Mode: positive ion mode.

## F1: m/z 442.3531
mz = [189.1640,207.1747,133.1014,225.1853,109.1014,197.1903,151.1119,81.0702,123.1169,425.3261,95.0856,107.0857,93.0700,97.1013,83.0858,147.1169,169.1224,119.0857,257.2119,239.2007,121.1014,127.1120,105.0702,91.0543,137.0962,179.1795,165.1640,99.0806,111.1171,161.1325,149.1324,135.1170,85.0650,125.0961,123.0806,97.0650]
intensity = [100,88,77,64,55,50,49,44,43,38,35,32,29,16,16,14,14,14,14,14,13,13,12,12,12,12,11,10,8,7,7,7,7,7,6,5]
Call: Likely formula C25H44O5 ([M+NH4]+, ion C25H48NO5+). Class: Fatty Acyls. Elutes at 11.3 min.
Assigned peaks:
- m/z 81.0702 C6H9+
- m/z 83.0858 C6H11+
- m/z 85.0650 C5H9O+
- m/z 91.0543 C7H7+
- m/z 93.0700 C7H9+
- m/z 95.0856 C7H11+
- m/z 97.0650 C6H9O+
- m/z 97.1013 C7H13+
- m/z 99.0806 C6H11O+
- m/z 105.0702 C8H9+
- m/z 107.0857 C8H11+
- m/z 109.1014 C8H13+
- m/z 111.1171 C8H15+
- m/z 119.0857 C9H11+
- m/z 121.1014 C9H13+
- m/z 123.0806 C8H11O+
- m/z 123.1169 C9H15+
- m/z 125.0961 C8H13O+
- m/z 127.1120 C8H15O+
- m/z 133.1014 C10H13+
- m/z 135.1170 C10H15+
- m/z 137.0962 C9H13O+
- m/z 147.1169 C11H15+
- m/z 149.1324 C11H17+
- m/z 151.1119 C10H15O+
- m/z 161.1325 C12H17+
- m/z 165.1640 C12H21+
- m/z 169.1224 C10H17O2+
- m/z 179.1795 C13H23+
- m/z 189.1640 C14H21+
- m/z 197.1903 C13H25O+
- m/z 207.1747 C14H23O+
- m/z 225.1853 C14H25O2+
- m/z 239.2007 C15H27O2+
- m/z 257.2119 C15H29O3+
- m/z 425.3261 C25H45O5+ (loss of NH3)

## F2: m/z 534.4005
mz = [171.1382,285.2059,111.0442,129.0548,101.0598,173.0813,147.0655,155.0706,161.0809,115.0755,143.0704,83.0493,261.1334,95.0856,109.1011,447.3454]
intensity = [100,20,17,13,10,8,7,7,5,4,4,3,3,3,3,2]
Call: The ion is C28H56NO8+. Elutes at 11.3 min.
Assigned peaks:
- m/z 101.0598 C5H9O2+
- m/z 111.0442 C6H7O2+
- m/z 115.0755 C6H11O2+
- m/z 129.0548 C6H9O3+
- m/z 143.0704 C7H11O3+
- m/z 147.0655 C6H11O4+
- m/z 155.0706 C8H11O3+
- m/z 161.0809 C7H13O4+
- m/z 171.1382 C10H19O2+
- m/z 173.0813 C8H13O4+
- m/z 285.2059 C16H29O4+

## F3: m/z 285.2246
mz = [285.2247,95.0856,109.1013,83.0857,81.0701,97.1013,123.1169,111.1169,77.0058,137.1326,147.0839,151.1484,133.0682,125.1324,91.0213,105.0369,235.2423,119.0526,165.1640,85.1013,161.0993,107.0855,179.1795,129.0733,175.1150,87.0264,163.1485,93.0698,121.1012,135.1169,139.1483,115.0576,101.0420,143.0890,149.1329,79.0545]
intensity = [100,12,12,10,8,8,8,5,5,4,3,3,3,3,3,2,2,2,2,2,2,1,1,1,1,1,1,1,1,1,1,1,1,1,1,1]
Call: Likely formula C17H32OS ([M+H]+, ion C17H33OS+). Elutes at 10.7 min.
Assigned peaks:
- m/z 77.0058 C2H5OS+
- m/z 79.0545 C6H7+
- m/z 81.0701 C6H9+
- m/z 83.0857 C6H11+
- m/z 85.1013 C6H13+
- m/z 87.0264 C4H7S+
- m/z 91.0213 C3H7OS+
- m/z 93.0698 C7H9+
- m/z 95.0856 C7H11+
- m/z 97.1013 C7H13+
- m/z 101.0420 C5H9S+
- m/z 105.0369 C4H9OS+
- m/z 107.0855 C8H11+
- m/z 109.1013 C8H13+
- m/z 111.1169 C8H15+
- m/z 115.0576 C6H11S+
- m/z 119.0526 C5H11OS+
- m/z 121.1012 C9H13+
- m/z 123.1169 C9H15+
- m/z 125.1324 C9H17+
- m/z 129.0733 C7H13S+
- m/z 133.0682 C6H13OS+
- m/z 135.1169 C10H15+
- m/z 137.1326 C10H17+
- m/z 139.1483 C10H19+
- m/z 143.0890 C8H15S+
- m/z 147.0839 C7H15OS+
- m/z 149.1329 C11H17+
- m/z 151.1484 C11H19+
- m/z 161.0993 C8H17OS+
- m/z 163.1485 C12H19+
- m/z 165.1640 C12H21+
- m/z 175.1150 C9H19OS+
- m/z 179.1795 C13H23+
- m/z 235.2423 C17H31+ (loss of H2OS)
- m/z 285.2247 precursor

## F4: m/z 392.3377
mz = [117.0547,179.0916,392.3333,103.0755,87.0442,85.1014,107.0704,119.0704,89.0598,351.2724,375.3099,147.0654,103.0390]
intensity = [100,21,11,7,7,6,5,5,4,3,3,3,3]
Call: Likely formula C21H42O5 ([M+NH4]+, ion C21H46NO5+). Elutes at 11.6 min.
Candidates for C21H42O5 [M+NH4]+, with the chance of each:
- CCCCCCCCCCCCCCOCCOCCOCC(=O)OC (in silico) (0.17)
- other (0.83)
Assigned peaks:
- m/z 85.1014 C6H13+
- m/z 87.0442 C4H7O2+
- m/z 103.0755 C5H11O2+
- m/z 107.0704 C4H11O3+
- m/z 117.0547 C5H9O3+
- m/z 119.0704 C5H11O3+
- m/z 179.0916 C7H15O5+
- m/z 392.3333 precursor

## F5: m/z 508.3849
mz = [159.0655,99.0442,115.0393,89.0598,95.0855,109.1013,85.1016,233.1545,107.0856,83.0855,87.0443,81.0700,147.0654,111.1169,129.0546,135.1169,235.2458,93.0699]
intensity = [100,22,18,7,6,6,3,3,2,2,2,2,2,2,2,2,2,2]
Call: Likely formula C26H50O8 ([M+NH4]+, ion C26H54NO8+). Elutes at 11.4 min.
Candidates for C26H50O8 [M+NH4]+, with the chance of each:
- CCCCCCCCCCCCCOCCOCCOCCOCCOC(=O)CCC(=O)OC (in silico) (0.19)
- other (0.81)
Assigned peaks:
- m/z 89.0598 C4H9O2+
- m/z 95.0855 C7H11+
- m/z 99.0442 C5H7O2+
- m/z 109.1013 C8H13+
- m/z 115.0393 C5H7O3+
- m/z 159.0655 C7H11O4+

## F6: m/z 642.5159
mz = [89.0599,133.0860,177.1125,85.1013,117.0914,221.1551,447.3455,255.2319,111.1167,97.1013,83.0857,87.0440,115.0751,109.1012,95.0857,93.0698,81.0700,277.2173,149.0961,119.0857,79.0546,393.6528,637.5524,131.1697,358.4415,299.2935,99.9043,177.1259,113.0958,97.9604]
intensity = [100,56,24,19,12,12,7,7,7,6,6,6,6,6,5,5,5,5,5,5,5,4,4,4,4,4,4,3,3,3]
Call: Likely formula C33H68O10 ([M+NH4]+, ion C33H72NO10+). Class: Organooxygen compounds. Elutes at 11.5 min.
Candidates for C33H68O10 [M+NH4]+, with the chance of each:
- CCCCCCCCCCCCCCCOCCOCCOCCOCCOCCOCCOCCOCCOCCO (0.48)
- other (0.52)
Assigned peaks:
- m/z 79.0546 C6H7+
- m/z 81.0700 C6H9+
- m/z 83.0857 C6H11+
- m/z 85.1013 C6H13+
- m/z 87.0440 C4H7O2+
- m/z 89.0599 C4H9O2+
- m/z 93.0698 C7H9+
- m/z 95.0857 C7H11+
- m/z 97.1013 C7H13+
- m/z 109.1012 C8H13+
- m/z 111.1167 C8H15+
- m/z 115.0751 C6H11O2+
- m/z 117.0914 C6H13O2+
- m/z 119.0857 C9H11+
- m/z 133.0860 C6H13O3+
- m/z 149.0961 C10H13O+
- m/z 177.1125 C8H17O4+
- m/z 255.2319 C16H31O2+
- m/z 277.2173 C18H29O2+

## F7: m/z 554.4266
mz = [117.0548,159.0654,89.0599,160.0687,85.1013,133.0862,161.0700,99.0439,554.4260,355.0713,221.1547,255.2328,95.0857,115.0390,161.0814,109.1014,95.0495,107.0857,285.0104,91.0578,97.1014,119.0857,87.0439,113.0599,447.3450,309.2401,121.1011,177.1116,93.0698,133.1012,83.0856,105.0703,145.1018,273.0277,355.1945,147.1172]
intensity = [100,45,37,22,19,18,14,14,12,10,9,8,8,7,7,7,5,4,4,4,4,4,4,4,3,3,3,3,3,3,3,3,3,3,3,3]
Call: Likely formula C28H56O9 ([M+NH4]+, ion C28H60NO9+). Class: Carboxylic acids and derivatives. Elutes at 11.3 min.
Candidates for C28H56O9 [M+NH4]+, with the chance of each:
- CCCCCCCCCCCCCOCCOCCOCCOCCOCCOCCOCC(=O)OC (0.29)
- CCCCCCCCCCCCCOCCOCCOCCOCCOCCOCCOCCC(=O)O (0.19)
- other (0.52)
Assigned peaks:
- m/z 85.1013 C6H13+
- m/z 89.0599 C4H9O2+
- m/z 95.0495 C6H7O+
- m/z 95.0857 C7H11+
- m/z 99.0439 C5H7O2+
- m/z 107.0857 C8H11+
- m/z 109.1014 C8H13+
- m/z 115.0390 C5H7O3+
- m/z 117.0548 C5H9O3+
- m/z 133.0862 C6H13O3+
- m/z 159.0654 C7H11O4+
- m/z 161.0814 C7H13O4+
- m/z 221.1547 C14H21O2+
- m/z 255.2328 C16H31O2+
- m/z 554.4260 precursor

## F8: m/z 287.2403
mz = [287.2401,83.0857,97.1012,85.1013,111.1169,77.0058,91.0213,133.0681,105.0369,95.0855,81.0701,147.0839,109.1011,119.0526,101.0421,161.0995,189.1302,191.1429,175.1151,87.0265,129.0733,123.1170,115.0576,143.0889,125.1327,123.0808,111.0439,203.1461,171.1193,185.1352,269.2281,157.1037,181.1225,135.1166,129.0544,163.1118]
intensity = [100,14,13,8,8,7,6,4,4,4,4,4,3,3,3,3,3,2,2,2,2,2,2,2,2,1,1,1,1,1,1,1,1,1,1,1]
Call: Likely formula C17H34OS ([M+H]+, ion C17H35OS+). Elutes at 10.9 min.
Assigned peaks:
- m/z 77.0058 C2H5OS+
- m/z 81.0701 C6H9+
- m/z 83.0857 C6H11+
- m/z 85.1013 C6H13+
- m/z 87.0265 C4H7S+
- m/z 91.0213 C3H7OS+
- m/z 95.0855 C7H11+
- m/z 97.1012 C7H13+
- m/z 101.0421 C5H9S+
- m/z 105.0369 C4H9OS+
- m/z 109.1011 C8H13+
- m/z 111.1169 C8H15+
- m/z 115.0576 C6H11S+
- m/z 119.0526 C5H11OS+
- m/z 123.1170 C9H15+
- m/z 125.1327 C9H17+
- m/z 129.0733 C7H13S+
- m/z 133.0681 C6H13OS+
- m/z 135.1166 C10H15+
- m/z 143.0889 C8H15S+
- m/z 147.0839 C7H15OS+
- m/z 157.1037 C9H17S+
- m/z 161.0995 C8H17OS+
- m/z 175.1151 C9H19OS+
- m/z 185.1352 C11H21S+
- m/z 189.1302 C10H21OS+ (loss of C7H14)
- m/z 203.1461 C11H23OS+ (loss of C6H12)
- m/z 287.2401 precursor

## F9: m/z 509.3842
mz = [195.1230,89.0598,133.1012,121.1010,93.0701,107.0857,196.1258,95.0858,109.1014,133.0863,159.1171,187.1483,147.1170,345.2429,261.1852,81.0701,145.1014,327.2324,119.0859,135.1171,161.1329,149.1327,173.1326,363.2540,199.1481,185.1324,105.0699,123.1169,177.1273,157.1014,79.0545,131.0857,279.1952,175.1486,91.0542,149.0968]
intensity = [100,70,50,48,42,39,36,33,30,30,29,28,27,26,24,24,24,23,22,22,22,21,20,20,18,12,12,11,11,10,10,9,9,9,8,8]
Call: Likely formula C30H52O6 ([M+H]+, ion C30H53O6+). Elutes at 11.2 min.
Assigned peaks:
- m/z 79.0545 C6H7+
- m/z 81.0701 C6H9+
- m/z 91.0542 C7H7+
- m/z 93.0701 C7H9+
- m/z 95.0858 C7H11+
- m/z 105.0699 C8H9+
- m/z 107.0857 C8H11+
- m/z 109.1014 C8H13+
- m/z 119.0859 C9H11+
- m/z 121.1010 C9H13+
- m/z 123.1169 C9H15+
- m/z 131.0857 C10H11+
- m/z 133.1012 C10H13+
- m/z 135.1171 C10H15+
- m/z 145.1014 C11H13+
- m/z 147.1170 C11H15+
- m/z 149.0968 C10H13O+
- m/z 149.1327 C11H17+
- m/z 157.1014 C12H13+
- m/z 159.1171 C12H15+
- m/z 161.1329 C12H17+
- m/z 173.1326 C13H17+
- m/z 175.1486 C13H19+
- m/z 177.1273 C12H17O+
- m/z 185.1324 C14H17+
- m/z 187.1483 C14H19+
- m/z 195.1230 C8H19O5+
- m/z 199.1481 C15H19+
- m/z 261.1852 C17H25O2+
- m/z 279.1952 C17H27O3+
- m/z 363.2540 C22H35O4+

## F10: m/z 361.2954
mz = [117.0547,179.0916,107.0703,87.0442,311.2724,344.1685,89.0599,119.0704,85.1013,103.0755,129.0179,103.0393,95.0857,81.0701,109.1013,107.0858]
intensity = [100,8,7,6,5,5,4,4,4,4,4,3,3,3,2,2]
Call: Likely formula C20H40O5 ([M+H]+, ion C20H41O5+). Elutes at 11.4 min.
Candidates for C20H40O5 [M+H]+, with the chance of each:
- methyl 2-[2-(2-tridecoxyethoxy)ethoxy]acetate, CCCCCCCCCCCCCOCCOCCOCC(=O)OC (0.30)
- other (0.70)
Assigned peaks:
- m/z 87.0442 C4H7O2+
- m/z 107.0703 C4H11O3+
- m/z 117.0547 C5H9O3+
- m/z 179.0916 C7H15O5+

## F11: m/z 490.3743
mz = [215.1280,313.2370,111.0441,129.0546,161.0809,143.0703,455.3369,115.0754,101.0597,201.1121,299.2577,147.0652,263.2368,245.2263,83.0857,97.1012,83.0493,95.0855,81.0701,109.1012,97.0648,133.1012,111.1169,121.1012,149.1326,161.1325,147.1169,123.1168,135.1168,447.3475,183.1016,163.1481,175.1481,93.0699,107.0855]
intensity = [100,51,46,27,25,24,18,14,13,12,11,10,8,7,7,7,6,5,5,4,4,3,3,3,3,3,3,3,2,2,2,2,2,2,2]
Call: Likely formula C26H48O7 ([M+NH4]+, ion C26H52NO7+). Elutes at 11.0 min.
Assigned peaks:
- m/z 81.0701 C6H9+
- m/z 83.0493 C5H7O+
- m/z 83.0857 C6H11+
- m/z 95.0855 C7H11+
- m/z 97.0648 C6H9O+
- m/z 97.1012 C7H13+
- m/z 101.0597 C5H9O2+
- m/z 109.1012 C8H13+
- m/z 111.0441 C6H7O2+
- m/z 115.0754 C6H11O2+
- m/z 129.0546 C6H9O3+
- m/z 143.0703 C7H11O3+
- m/z 147.0652 C6H11O4+
- m/z 161.0809 C7H13O4+
- m/z 201.1121 C10H17O4+
- m/z 215.1280 C11H19O4+
- m/z 245.2263 C18H29+
- m/z 263.2368 C18H31O+
- m/z 299.2577 C18H35O3+
- m/z 313.2370 C18H33O4+
- m/z 455.3369 C26H47O6+ (loss of H2O + NH3)

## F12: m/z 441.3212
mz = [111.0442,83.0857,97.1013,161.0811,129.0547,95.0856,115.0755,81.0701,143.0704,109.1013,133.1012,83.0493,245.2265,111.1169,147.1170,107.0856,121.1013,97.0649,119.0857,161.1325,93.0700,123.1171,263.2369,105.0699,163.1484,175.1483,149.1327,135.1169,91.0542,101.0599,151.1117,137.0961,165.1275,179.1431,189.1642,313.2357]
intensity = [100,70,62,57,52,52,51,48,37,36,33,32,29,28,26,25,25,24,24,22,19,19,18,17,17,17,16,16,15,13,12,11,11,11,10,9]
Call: The ion is C25H45O6+. Class: Fatty Acyls. Elutes at 10.6 min.
Assigned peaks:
- m/z 81.0701 C6H9+
- m/z 83.0493 C5H7O+
- m/z 83.0857 C6H11+
- m/z 91.0542 C7H7+
- m/z 93.0700 C7H9+
- m/z 95.0856 C7H11+
- m/z 97.0649 C6H9O+
- m/z 97.1013 C7H13+
- m/z 101.0599 C5H9O2+
- m/z 105.0699 C8H9+
- m/z 107.0856 C8H11+
- m/z 109.1013 C8H13+
- m/z 111.0442 C6H7O2+
- m/z 111.1169 C8H15+
- m/z 115.0755 C6H11O2+
- m/z 119.0857 C9H11+
- m/z 121.1013 C9H13+
- m/z 123.1171 C9H15+
- m/z 129.0547 C6H9O3+
- m/z 133.1012 C10H13+
- m/z 135.1169 C10H15+
- m/z 137.0961 C9H13O+
- m/z 143.0704 C7H11O3+
- m/z 147.1170 C11H15+
- m/z 149.1327 C11H17+
- m/z 151.1117 C10H15O+
- m/z 161.0811 C7H13O4+
- m/z 161.1325 C12H17+
- m/z 163.1484 C12H19+
- m/z 165.1275 C11H17O+
- m/z 175.1483 C13H19+
- m/z 179.1431 C12H19O+
- m/z 189.1642 C14H21+
- m/z 245.2265 C18H29+
- m/z 263.2369 C18H31O+

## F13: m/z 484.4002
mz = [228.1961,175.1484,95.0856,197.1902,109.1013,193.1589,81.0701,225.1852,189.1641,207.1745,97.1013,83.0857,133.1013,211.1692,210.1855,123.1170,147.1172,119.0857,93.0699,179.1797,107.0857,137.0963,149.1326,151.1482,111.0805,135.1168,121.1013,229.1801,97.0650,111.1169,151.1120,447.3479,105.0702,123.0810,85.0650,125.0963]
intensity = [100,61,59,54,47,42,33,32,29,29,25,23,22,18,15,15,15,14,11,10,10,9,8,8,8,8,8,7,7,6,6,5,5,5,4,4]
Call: Best ion formula, uncertain: C28H54NO5+. Elutes at 11.5 min.
Assigned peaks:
- m/z 81.0701 C6H9+
- m/z 83.0857 C6H11+
- m/z 85.0650 C5H9O+
- m/z 93.0699 C7H9+
- m/z 95.0856 C7H11+
- m/z 97.0650 C6H9O+
- m/z 97.1013 C7H13+
- m/z 105.0702 C8H9+
- m/z 107.0857 C8H11+
- m/z 109.1013 C8H13+
- m/z 111.0805 C7H11O+
- m/z 111.1169 C8H15+
- m/z 119.0857 C9H11+
- m/z 121.1013 C9H13+
- m/z 123.0810 C8H11O+
- m/z 123.1170 C9H15+
- m/z 125.0963 C8H13O+
- m/z 133.1013 C10H13+
- m/z 135.1168 C10H15+
- m/z 137.0963 C9H13O+
- m/z 147.1172 C11H15+
- m/z 149.1326 C11H17+
- m/z 151.1120 C10H15O+
- m/z 151.1482 C11H19+
- m/z 175.1484 C13H19+
- m/z 179.1797 C13H23+
- m/z 189.1641 C14H21+
- m/z 193.1589 C13H21O+
- m/z 197.1902 C13H25O+
- m/z 207.1745 C14H23O+
- m/z 210.1855 C13H24NO+
- m/z 211.1692 C13H23O2+
- m/z 225.1852 C14H25O2+
- m/z 228.1961 C13H26NO2+
- m/z 229.1801 C13H25O3+

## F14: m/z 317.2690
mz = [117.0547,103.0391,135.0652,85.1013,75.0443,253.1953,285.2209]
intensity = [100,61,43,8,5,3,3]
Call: Likely formula C18H36O4 ([M+H]+, ion C18H37O4+). Elutes at 11.4 min.
Assigned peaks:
- m/z 75.0443 C3H7O2+
- m/z 85.1013 C6H13+
- m/z 103.0391 C4H7O3+
- m/z 117.0547 C5H9O3+
- m/z 135.0652 C5H11O4+

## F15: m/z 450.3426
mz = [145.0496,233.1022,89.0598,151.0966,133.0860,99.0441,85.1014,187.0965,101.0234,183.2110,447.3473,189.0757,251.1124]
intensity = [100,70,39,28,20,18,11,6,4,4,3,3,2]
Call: Likely formula C23H44O7 ([M+NH4]+, ion C23H48NO7+). Elutes at 11.0 min.
Candidates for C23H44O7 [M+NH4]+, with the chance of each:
- CCCCCCCCCCCCCOCCOCCOCCOC(=O)CCC(=O)O (in silico) (0.21)
- other (0.79)
Assigned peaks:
- m/z 85.1014 C6H13+
- m/z 89.0598 C4H9O2+
- m/z 99.0441 C5H7O2+
- m/z 101.0234 C4H5O3+
- m/z 133.0860 C6H13O3+
- m/z 145.0496 C6H9O4+
- m/z 151.0966 C6H15O4+
- m/z 183.2110 C13H27+
- m/z 187.0965 C9H15O4+
- m/z 233.1022 C10H17O6+

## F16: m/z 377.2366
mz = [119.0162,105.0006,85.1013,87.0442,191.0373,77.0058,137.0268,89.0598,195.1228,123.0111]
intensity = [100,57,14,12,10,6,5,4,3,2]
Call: Likely formula C19H36O5S ([M+H]+, ion C19H37O5S+). Class: Carboxylic acids and derivatives. Elutes at 10.8 min.
Assigned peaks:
- m/z 77.0058 C2H5OS+
- m/z 85.1013 C6H13+
- m/z 87.0442 C4H7O2+
- m/z 105.0006 C3H5O2S+
- m/z 119.0162 C4H7O2S+
- m/z 137.0268 C4H9O3S+
- m/z 191.0373 C7H11O4S+

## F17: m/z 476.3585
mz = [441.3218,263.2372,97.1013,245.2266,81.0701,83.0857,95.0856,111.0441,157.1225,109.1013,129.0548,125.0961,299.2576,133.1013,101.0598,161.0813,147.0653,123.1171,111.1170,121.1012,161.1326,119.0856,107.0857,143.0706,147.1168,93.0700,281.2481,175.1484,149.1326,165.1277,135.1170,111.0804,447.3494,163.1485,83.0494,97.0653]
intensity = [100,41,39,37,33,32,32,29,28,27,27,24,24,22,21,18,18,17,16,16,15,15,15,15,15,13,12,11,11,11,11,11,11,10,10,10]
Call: Likely formula C25H46O7 ([M+NH4]+, ion C25H50NO7+). Elutes at 10.7 min.
Assigned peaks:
- m/z 81.0701 C6H9+
- m/z 83.0494 C5H7O+
- m/z 83.0857 C6H11+
- m/z 93.0700 C7H9+
- m/z 95.0856 C7H11+
- m/z 97.0653 C6H9O+
- m/z 97.1013 C7H13+
- m/z 101.0598 C5H9O2+
- m/z 107.0857 C8H11+
- m/z 109.1013 C8H13+
- m/z 111.0441 C6H7O2+
- m/z 111.0804 C7H11O+
- m/z 111.1170 C8H15+
- m/z 119.0856 C9H11+
- m/z 121.1012 C9H13+
- m/z 123.1171 C9H15+
- m/z 125.0961 C8H13O+
- m/z 129.0548 C6H9O3+
- m/z 133.1013 C10H13+
- m/z 135.1170 C10H15+
- m/z 143.0706 C7H11O3+
- m/z 147.0653 C6H11O4+
- m/z 147.1168 C11H15+
- m/z 149.1326 C11H17+
- m/z 157.1225 C9H17O2+
- m/z 161.0813 C7H13O4+
- m/z 161.1326 C12H17+
- m/z 163.1485 C12H19+
- m/z 165.1277 C11H17O+
- m/z 175.1484 C13H19+
- m/z 245.2266 C18H29+
- m/z 281.2481 C18H33O2+
- m/z 299.2576 C18H35O3+
- m/z 441.3218 C25H45O6+ (loss of H2O + NH3)

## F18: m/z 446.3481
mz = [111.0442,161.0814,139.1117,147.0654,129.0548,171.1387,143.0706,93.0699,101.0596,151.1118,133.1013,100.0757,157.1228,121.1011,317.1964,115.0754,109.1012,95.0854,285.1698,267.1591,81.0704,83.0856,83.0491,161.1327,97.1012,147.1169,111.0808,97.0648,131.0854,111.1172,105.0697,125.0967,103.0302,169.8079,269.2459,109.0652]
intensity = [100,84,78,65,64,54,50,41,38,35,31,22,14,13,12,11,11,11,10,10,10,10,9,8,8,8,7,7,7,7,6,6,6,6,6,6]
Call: The ion is C24H48NO6+. Class: Fatty Acyls. Elutes at 11.3 min.
Assigned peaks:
- m/z 81.0704 C6H9+
- m/z 83.0491 C5H7O+
- m/z 83.0856 C6H11+
- m/z 93.0699 C7H9+
- m/z 95.0854 C7H11+
- m/z 97.0648 C6H9O+
- m/z 97.1012 C7H13+
- m/z 101.0596 C5H9O2+
- m/z 105.0697 C8H9+
- m/z 109.0652 C7H9O+
- m/z 109.1012 C8H13+
- m/z 111.0442 C6H7O2+
- m/z 111.0808 C7H11O+
- m/z 111.1172 C8H15+
- m/z 115.0754 C6H11O2+
- m/z 121.1011 C9H13+
- m/z 125.0967 C8H13O+
- m/z 129.0548 C6H9O3+
- m/z 131.0854 C10H11+
- m/z 133.1013 C10H13+
- m/z 139.1117 C9H15O+
- m/z 143.0706 C7H11O3+
- m/z 147.0654 C6H11O4+
- m/z 147.1169 C11H15+
- m/z 151.1118 C10H15O+
- m/z 157.1228 C9H17O2+
- m/z 161.0814 C7H13O4+
- m/z 161.1327 C12H17+
- m/z 171.1387 C10H19O2+
- m/z 317.1964 C16H29O6+

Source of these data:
Source given for the study: environmental samples
Acquired on: Q Exactive
Preparation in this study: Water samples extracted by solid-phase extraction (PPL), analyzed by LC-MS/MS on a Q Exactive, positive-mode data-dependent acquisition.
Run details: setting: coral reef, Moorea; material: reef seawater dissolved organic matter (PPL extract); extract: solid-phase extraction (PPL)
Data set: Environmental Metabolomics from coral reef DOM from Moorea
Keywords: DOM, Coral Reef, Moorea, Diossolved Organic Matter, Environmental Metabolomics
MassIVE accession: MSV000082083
